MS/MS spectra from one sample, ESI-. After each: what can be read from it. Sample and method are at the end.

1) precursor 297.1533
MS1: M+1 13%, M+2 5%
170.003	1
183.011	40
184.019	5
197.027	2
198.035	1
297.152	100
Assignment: C16H25O3S-; most likely C16H26O3S as [M-H]-. No structure assigned. Class: Benzene and substituted derivatives. Estimated probability 1.00. It comes off at 519 s. Energy setting: 35.
Peak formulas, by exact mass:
- 297.152: precursor
- 197.027: C9H9O3S-
- 184.019: C8H8O3S-•
- 183.011: C8H7O3S-
Candidates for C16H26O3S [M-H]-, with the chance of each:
- 4-decan-3-ylbenzenesulfonic acid, CCCCCCCC(CC)c1ccc(S(=O)(=O)O)cc1 0.19
- 4-decan-2-ylbenzenesulfonic acid, CCCCCCCCC(C)c1ccc(S(=O)(=O)O)cc1 0.07
- 4-decylbenzenesulfonic acid, CCCCCCCCCCc1ccc(S(=O)(=O)O)cc1 0.05
- 4-decan-5-ylbenzenesulfonic acid, CCCCCC(CCCC)c1ccc(S(=O)(=O)O)cc1 0.04
- C10-LAS, CCCCCCC(CCC)c1ccc(S(=O)(=O)O)cc1 0.04
- other 0.61

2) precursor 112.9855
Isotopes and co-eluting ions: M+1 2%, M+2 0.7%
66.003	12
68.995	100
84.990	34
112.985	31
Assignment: C2F3O2-; most likely C2HF3O2 as [M-H]-. No structure assigned. Estimated probability 0.99. It comes off at 533 s. Energy setting: 35.
Peak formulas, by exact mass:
- 112.985: precursor
- 84.990: CF3O- loss of CO
- 68.995: CF3- loss of CO2
Candidates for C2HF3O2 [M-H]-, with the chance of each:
- Trifluoroacetic acid, O=C(O)C(F)(F)F 0.42
- 2,2-difluoro-2-hydroxyacetyl fluoride, O=C(F)C(O)(F)F 0.19
- other 0.39

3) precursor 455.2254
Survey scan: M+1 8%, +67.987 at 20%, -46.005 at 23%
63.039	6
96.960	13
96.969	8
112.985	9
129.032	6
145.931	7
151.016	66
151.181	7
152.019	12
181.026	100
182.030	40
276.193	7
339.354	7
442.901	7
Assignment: No confident match or formula. It comes off at 531 s. Energy setting: 35.

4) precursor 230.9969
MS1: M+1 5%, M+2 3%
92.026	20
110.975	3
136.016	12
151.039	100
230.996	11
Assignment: C8H7O6S-; most likely C8H8O6S as [M-H]-. No structure assigned. Estimated probability 1.00. It comes off at 522 s. Energy setting: 35.
Peak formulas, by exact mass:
- 230.996: precursor
- 151.039: C8H7O3- loss of SO3
- 136.016: C7H4O3-•
- 92.026: C6H4O-•
Candidates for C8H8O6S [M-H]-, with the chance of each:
- methyl-4-hydroxybenzoate O-sulfate, COC(=O)c1ccc(OS(=O)(=O)O)cc1 0.49
- Vanillin-4-sulfate, COc1cc(C=O)ccc1OS(=O)(=O)O 0.04
- COC(=O)c1cccc(OS(=O)(=O)O)c1 (in silico) 0.03
- other 0.44

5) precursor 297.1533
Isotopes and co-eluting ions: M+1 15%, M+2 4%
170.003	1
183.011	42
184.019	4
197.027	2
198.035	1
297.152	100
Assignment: C16H25O3S-; most likely C16H26O3S as [M-H]-. No structure assigned. Estimated probability 1.00. It comes off at 530 s. Energy setting: 35.
Peak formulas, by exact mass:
- 297.152: precursor
- 197.027: C9H9O3S-
- 184.019: C8H8O3S-•
- 183.011: C8H7O3S-
Candidates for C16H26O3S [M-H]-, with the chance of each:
- 4-decan-3-ylbenzenesulfonic acid, CCCCCCCC(CC)c1ccc(S(=O)(=O)O)cc1 0.19
- 4-decan-2-ylbenzenesulfonic acid, CCCCCCCCC(C)c1ccc(S(=O)(=O)O)cc1 0.07
- 4-decylbenzenesulfonic acid, CCCCCCCCCCc1ccc(S(=O)(=O)O)cc1 0.05
- 4-decan-5-ylbenzenesulfonic acid, CCCCCC(CCCC)c1ccc(S(=O)(=O)O)cc1 0.04
- C10-LAS, CCCCCCC(CCC)c1ccc(S(=O)(=O)O)cc1 0.04
- other 0.61

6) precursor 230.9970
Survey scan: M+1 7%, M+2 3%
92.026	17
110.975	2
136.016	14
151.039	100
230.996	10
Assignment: C8H7O6S-; most likely C8H8O6S as [M-H]-. No structure assigned. Estimated probability 1.00. It comes off at 526 s. Energy setting: 35.
Peak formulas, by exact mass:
- 230.996: precursor
- 151.039: C8H7O3- loss of SO3
- 136.016: C7H4O3-•
- 92.026: C6H4O-•
Candidates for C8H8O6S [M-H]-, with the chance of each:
- methyl-4-hydroxybenzoate O-sulfate, COC(=O)c1ccc(OS(=O)(=O)O)cc1 0.49
- Vanillin-4-sulfate, COc1cc(C=O)ccc1OS(=O)(=O)O 0.04
- COC(=O)c1cccc(OS(=O)(=O)O)c1 (in silico) 0.03
- other 0.44

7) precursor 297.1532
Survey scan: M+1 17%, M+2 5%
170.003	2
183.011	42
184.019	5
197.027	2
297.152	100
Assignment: C16H25O3S-; most likely C16H26O3S as [M-H]-. No structure assigned. Class: Benzene and substituted derivatives. Estimated probability 1.00. It comes off at 524 s. Energy setting: 35.
Peak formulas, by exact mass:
- 297.152: precursor
- 197.027: C9H9O3S-
- 184.019: C8H8O3S-•
- 183.011: C8H7O3S-
Candidates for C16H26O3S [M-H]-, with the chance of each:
- 4-decan-3-ylbenzenesulfonic acid, CCCCCCCC(CC)c1ccc(S(=O)(=O)O)cc1 0.19
- 4-decan-2-ylbenzenesulfonic acid, CCCCCCCCC(C)c1ccc(S(=O)(=O)O)cc1 0.07
- 4-decylbenzenesulfonic acid, CCCCCCCCCCc1ccc(S(=O)(=O)O)cc1 0.05
- 4-decan-5-ylbenzenesulfonic acid, CCCCCC(CCCC)c1ccc(S(=O)(=O)O)cc1 0.04
- C10-LAS, CCCCCCC(CCC)c1ccc(S(=O)(=O)O)cc1 0.04
- other 0.61

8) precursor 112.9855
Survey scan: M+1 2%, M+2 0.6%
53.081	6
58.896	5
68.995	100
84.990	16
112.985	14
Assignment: C2F3O2-; most likely C2HF3O2 as [M-H]-. No structure assigned. Estimated probability 0.97. It comes off at 523 s. Energy setting: 35.
Peak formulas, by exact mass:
- 112.985: precursor
- 84.990: CF3O- loss of CO
- 68.995: CF3- loss of CO2
Candidates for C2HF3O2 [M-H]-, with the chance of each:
- Trifluoroacetic acid, O=C(O)C(F)(F)F 0.41
- 2,2-difluoro-2-hydroxyacetyl fluoride, O=C(F)C(O)(F)F 0.20
- difluoromethyl carbonofluoridate, O=C(F)OC(F)F 0.03
- other 0.36

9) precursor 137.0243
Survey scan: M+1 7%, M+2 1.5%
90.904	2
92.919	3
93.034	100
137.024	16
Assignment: C7H5O3-; most likely C7H6O3 as [M-H]-. No structure assigned. Estimated probability 0.91. It comes off at 519 s. Energy setting: 35.
Peak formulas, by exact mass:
- 137.024: precursor
- 93.034: C6H5O- loss of CO2
Candidates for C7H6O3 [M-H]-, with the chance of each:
- Salicylic acid, O=C(O)c1ccccc1O 0.39
- 4-Hydroxybenzoic acid, O=C(O)c1ccc(O)cc1 0.13
- 5-oxocyclohexa-1,3-diene-1-carboxylic acid, O=C1C=CC=C(C(=O)O)C1 0.04
- other 0.44

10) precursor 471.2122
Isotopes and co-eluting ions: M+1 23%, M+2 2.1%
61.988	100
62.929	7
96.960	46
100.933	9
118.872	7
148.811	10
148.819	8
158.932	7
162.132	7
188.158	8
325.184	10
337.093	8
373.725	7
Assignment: Unassigned. It comes off at 529 s. Energy setting: 35.

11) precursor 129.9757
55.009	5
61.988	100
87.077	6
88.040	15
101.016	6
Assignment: Unassigned. It comes off at 522 s. Energy setting: 35.

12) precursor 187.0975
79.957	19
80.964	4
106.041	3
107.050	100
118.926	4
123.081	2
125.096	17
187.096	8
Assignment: C9H15O4-; most likely C9H16O4 as [M-H]-. No structure assigned. Estimated probability 0.96. It comes off at 527 s. Energy setting: 35.
Peak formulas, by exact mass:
- 187.096: precursor
- 125.096: C8H13O- loss of CH2O3
- 107.050: C7H7O- loss of C2H8O3
Candidates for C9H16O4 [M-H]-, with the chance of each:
- 3,4-dimethylheptanedioic acid, CC(CCC(=O)O)C(C)CC(=O)O 0.09
- Azelaic acid, O=C(O)CCCCCCCC(=O)O 0.05
- other 0.86

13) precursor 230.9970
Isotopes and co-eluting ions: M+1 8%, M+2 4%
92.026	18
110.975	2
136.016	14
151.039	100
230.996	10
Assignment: C8H7O6S-; most likely C8H8O6S as [M-H]-. No structure assigned. Estimated probability 1.00. It comes off at 531 s. Energy setting: 35.
Peak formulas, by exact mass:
- 230.996: precursor
- 151.039: C8H7O3- loss of SO3
- 136.016: C7H4O3-•
- 92.026: C6H4O-•
Candidates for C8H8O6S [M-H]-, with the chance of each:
- methyl-4-hydroxybenzoate O-sulfate, COC(=O)c1ccc(OS(=O)(=O)O)cc1 0.49
- Vanillin-4-sulfate, COc1cc(C=O)ccc1OS(=O)(=O)O 0.04
- COC(=O)c1cccc(OS(=O)(=O)O)c1 (in silico) 0.03
- other 0.44

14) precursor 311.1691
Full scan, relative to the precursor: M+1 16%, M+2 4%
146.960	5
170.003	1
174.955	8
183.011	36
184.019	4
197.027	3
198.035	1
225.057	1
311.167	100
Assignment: Composition C17H27O3S-; not identified further. Estimated probability 1.00. It comes off at 528 s. Energy setting: 35.
Peak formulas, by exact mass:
- 311.167: precursor
- 197.027: C9H9O3S-
- 184.019: C8H8O3S-•
- 183.011: C8H7O3S-

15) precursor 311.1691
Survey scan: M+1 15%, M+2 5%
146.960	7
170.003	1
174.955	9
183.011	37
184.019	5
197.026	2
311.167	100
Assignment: Composition C17H27O3S-; not identified further. Estimated probability 1.00. It comes off at 523 s. Energy setting: 35.
Peak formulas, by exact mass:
- 311.167: precursor
- 197.026: C9H9O3S-
- 184.019: C8H8O3S-•
- 183.011: C8H7O3S-

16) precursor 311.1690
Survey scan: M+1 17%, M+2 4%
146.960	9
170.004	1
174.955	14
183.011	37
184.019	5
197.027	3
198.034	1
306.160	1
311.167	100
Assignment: Composition C17H27O3S-; not identified further. Estimated probability 1.00. It comes off at 518 s. Energy setting: 35.
Peak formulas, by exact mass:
- 311.167: precursor
- 197.027: C9H9O3S-
- 184.019: C8H8O3S-•
- 183.011: C8H7O3S-

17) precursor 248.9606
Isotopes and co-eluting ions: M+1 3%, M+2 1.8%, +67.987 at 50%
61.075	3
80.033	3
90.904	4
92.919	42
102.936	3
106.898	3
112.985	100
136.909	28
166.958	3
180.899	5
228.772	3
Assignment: Not annotated. It comes off at 525 s. Energy setting: 35.

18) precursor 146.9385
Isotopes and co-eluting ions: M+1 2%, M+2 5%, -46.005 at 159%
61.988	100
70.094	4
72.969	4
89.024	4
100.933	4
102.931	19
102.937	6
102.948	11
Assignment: Unassigned. It comes off at 526 s. Energy setting: 35.

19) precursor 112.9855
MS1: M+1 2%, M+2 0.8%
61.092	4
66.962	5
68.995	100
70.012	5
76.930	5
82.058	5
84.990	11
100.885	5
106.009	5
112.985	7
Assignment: C2F3O2-; most likely C2HF3O2 as [M-H]-. No structure assigned. Class: Carboxylic acids and derivatives. Estimated probability 0.99. It comes off at 517 s. Energy setting: 35.
Peak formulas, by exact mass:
- 112.985: precursor
- 84.990: CF3O- loss of CO
- 68.995: CF3- loss of CO2
Candidates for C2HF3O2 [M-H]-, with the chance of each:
- Trifluoroacetic acid, O=C(O)C(F)(F)F 0.50
- 2,2-difluoro-2-hydroxyacetyl fluoride, O=C(F)C(O)(F)F 0.19
- other 0.31

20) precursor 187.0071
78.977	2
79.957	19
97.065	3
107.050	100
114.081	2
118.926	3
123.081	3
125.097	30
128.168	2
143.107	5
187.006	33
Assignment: C7H7O4S-; most likely C7H8O4S as [M-H]-. No structure assigned. Class: Organic sulfuric acids and derivatives. Estimated probability 0.98. It comes off at 523 s. Energy setting: 35.
Peak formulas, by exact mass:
- 187.006: precursor
- 107.050: C7H7O- loss of SO3
Candidates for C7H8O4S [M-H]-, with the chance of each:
- o-cresol sulfate, Cc1ccccc1OS(=O)(=O)O 0.10
- p-Cresol sulfate, Cc1ccc(OS(=O)(=O)O)cc1 0.09
- (3-methylphenyl) hydrogen sulfate, Cc1cccc(OS(=O)(=O)O)c1 0.04
- other 0.77

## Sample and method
Organism: Homo sapiens
Mass spectrometer: Thermo Fusion Tribrid Orbitrap
Run details: treatment: before FMT-AID; material: colon biopsy; clinical group: ulcerative colitis; factor: Pre-FMT; chromatography: Reversed phase; ACQUITY UPLC CSH C18 (100 x 1 mm, 1.7 um); sample source: Biopsy
Dataset: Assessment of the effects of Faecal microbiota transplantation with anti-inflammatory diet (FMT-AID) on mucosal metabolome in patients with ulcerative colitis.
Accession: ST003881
